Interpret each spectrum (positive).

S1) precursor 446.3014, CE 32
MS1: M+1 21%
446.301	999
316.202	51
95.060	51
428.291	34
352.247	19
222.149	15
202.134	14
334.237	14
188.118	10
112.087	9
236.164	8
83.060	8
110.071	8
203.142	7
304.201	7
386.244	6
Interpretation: Assigned ions: 428.291 C25H38N3O3+, 316.202 C18H26N3O2+, 95.060 C5H7N2+. Ion formula probably C25H40N3O4+. (p = 0.82). Elutes at 371 s.

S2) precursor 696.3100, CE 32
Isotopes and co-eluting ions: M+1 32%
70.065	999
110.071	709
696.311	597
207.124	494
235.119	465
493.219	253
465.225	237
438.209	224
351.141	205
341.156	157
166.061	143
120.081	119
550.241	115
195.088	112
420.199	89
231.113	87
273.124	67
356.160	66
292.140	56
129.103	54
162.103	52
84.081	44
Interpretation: Assigned ions: 235.119 C11H15N4O2+, 207.124 C10H15N4O+, 110.071 C5H8N3+, 70.065 C4H8N+. Ion C32H42N9O9+, likely [M+H]+ of C32H41N9O9; structure open. Class: Polypeptides. (p = 0.98). Elutes at 373 s.
Ranked candidates for C32H41N9O9 [M+H]+: NC(=O)CCC(NC(=O)CNC(=O)C(Cc1cnc[nH]1)NC(=O)C1CCCN1C(=O)C(Cc1ccccc1)NC(=O)C1CCC(=O)N1)C(=O)O (in silico): 21%; not listed: 79%

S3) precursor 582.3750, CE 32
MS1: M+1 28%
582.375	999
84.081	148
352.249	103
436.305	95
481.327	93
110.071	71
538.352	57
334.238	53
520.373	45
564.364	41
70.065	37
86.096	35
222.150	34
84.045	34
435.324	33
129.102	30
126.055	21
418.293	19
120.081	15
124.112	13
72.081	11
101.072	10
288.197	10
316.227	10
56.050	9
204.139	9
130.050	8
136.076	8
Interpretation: Peaks explained: 481.327 C26H45N2O6+, 436.305 C25H42NO5+, 352.249 C20H34NO4+, 84.081 C5H10N+. Formula C30H51N3O8 ([M+H]+), rings plus double bonds: 7. No structure assigned. Elutes at 375 s.

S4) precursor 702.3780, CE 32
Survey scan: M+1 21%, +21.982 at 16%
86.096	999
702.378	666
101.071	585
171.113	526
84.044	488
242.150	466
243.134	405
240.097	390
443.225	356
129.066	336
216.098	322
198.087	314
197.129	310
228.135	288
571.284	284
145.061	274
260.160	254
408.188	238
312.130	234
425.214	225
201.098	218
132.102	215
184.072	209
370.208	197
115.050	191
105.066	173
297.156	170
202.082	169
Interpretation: Main product ions: 243.134 C11H19N2O4+, 242.150 C11H20N3O3+, 171.113 C8H15N2O2+, 101.071 C4H9N2O+, 86.096 C5H12N+, 84.044 C4H6NO+. Ion C29H52N9O11+, likely [M+H]+ of C29H51N9O11; structure open. Class: Polypeptides. (p = 0.98). Elutes at 375 s.

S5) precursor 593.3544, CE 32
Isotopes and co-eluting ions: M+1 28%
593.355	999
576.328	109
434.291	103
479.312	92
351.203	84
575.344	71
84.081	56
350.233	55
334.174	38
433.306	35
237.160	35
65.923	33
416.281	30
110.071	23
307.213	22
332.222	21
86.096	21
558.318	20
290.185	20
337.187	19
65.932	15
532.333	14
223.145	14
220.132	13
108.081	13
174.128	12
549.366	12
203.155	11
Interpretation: Fragment formulas: 576.328 C30H46N3O8+, 575.344 C30H47N4O7+, 479.312 C26H43N2O6+, 434.291 C25H40NO5+, 350.233 C20H32NO4+, 84.081 C5H10N+. Precursor ion composition C30H49N4O8+; no structure assigned. Elutes at 376 s.

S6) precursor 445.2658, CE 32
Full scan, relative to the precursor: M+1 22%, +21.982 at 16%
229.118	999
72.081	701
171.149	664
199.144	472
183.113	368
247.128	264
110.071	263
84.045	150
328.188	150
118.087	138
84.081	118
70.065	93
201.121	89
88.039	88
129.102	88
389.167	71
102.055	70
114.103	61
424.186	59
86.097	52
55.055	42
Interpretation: Assigned ions: 229.118 C10H17N2O4+, 199.144 C10H19N2O2+, 171.149 C9H19N2O+, 72.081 C4H10N+. Ion C20H37N4O7+, likely [M+H]+ of C20H36N4O7; structure open. Class: Polypeptides. (p = 0.99). Elutes at 378 s.
Ranked candidates for C20H36N4O7 [M+H]+: CC(C)C(N)C(=O)NC(C(=O)NC(CCC(=O)O)C(=O)NC(C(=O)O)C(C)C)C(C)C (in silico): 19%; not listed: 81%

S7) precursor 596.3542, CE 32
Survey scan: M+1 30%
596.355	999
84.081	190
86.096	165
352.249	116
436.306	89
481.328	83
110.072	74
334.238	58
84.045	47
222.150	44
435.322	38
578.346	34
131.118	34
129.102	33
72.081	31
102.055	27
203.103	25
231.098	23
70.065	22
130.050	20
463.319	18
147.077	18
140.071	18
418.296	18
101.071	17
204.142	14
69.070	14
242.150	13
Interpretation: Main product ions: 481.328 C26H45N2O6+, 436.306 C25H42NO5+, 352.249 C20H34NO4+, 110.072 C5H8N3+, 86.096 C5H12N+, 84.081 C5H10N+. Formula only (level 4): C30H49N3O9, [M+H]+. Elutes at 379 s.

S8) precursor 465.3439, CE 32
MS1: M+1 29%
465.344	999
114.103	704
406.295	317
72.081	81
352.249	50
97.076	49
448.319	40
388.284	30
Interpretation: Fragments: 406.295 C24H40NO4+, 352.249 C20H34NO4+, 114.103 C5H12N3+, 72.081 C4H10N+. The ion is C25H45N4O4+. (p = 0.90). Elutes at 389 s.

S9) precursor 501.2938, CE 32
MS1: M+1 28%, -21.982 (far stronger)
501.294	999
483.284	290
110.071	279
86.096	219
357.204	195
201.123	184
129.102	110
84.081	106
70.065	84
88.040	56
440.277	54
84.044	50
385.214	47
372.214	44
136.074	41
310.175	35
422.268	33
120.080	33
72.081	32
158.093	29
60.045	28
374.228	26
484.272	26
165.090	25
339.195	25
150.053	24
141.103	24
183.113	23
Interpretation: The ion is C26H42N2NaO6+. Another ion of the same compound would help confirm this. (p = 0.95). Elutes at 391 s.

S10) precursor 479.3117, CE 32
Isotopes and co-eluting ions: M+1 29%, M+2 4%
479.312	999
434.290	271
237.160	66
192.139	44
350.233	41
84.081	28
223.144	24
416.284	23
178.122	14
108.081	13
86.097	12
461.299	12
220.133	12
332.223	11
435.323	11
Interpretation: Fragments: 434.290 C25H40NO5+, 350.233 C20H32NO4+, 237.160 C13H21N2O2+, 223.144 C12H19N2O2+, 192.139 C12H18NO+, 84.081 C5H10N+. The ion is C26H43N2O6+. Class: Carboxylic acids and derivatives. (p = 0.97). Elutes at 392 s.

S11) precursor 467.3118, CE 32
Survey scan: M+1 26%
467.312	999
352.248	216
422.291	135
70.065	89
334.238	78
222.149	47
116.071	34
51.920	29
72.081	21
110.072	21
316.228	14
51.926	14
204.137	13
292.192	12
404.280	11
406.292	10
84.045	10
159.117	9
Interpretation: Ion C25H43N2O6+; neutral C25H42N2O6, RDBE 6; structure open. Elutes at 392 s.

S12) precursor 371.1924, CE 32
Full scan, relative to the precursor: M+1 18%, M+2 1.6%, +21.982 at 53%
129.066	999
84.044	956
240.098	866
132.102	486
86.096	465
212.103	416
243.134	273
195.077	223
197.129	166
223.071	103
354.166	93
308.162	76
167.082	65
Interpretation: Fragment formulas: 240.098 C10H14N3O4+, 129.066 C5H9N2O2+, 84.044 C4H6NO+. Ion C16H27N4O6+, likely [M+H]+ of C16H26N4O6; structure open. (p = 0.82). Elutes at 394 s.
Ranked candidates for C16H26N4O6 [M+H]+: CC(C)CC(NC(=O)C(CCC(N)=O)NC(=O)C1CCC(=O)N1)C(=O)O (in silico): 9%; CCC(C)C(NC(=O)C(CCC(N)=O)NC(=O)C1CCC(=O)N1)C(=O)O (in silico): 3%; not listed: 88%

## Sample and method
Source: Homo sapiens
Instrument: Thermo Q Exactive HF-X Orbitrap
Study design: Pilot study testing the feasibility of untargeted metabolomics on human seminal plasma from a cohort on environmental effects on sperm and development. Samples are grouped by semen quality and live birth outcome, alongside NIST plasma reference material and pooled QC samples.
Sample metadata: birth outcome: Not-live birth; clinical group: low semen quality; material: seminal plasma; seminal quality: LSQ; chromatography: Reversed phase; Acquity UPLC HSS T3 C18 (100 x 2.1mm, 1.8um)
Study: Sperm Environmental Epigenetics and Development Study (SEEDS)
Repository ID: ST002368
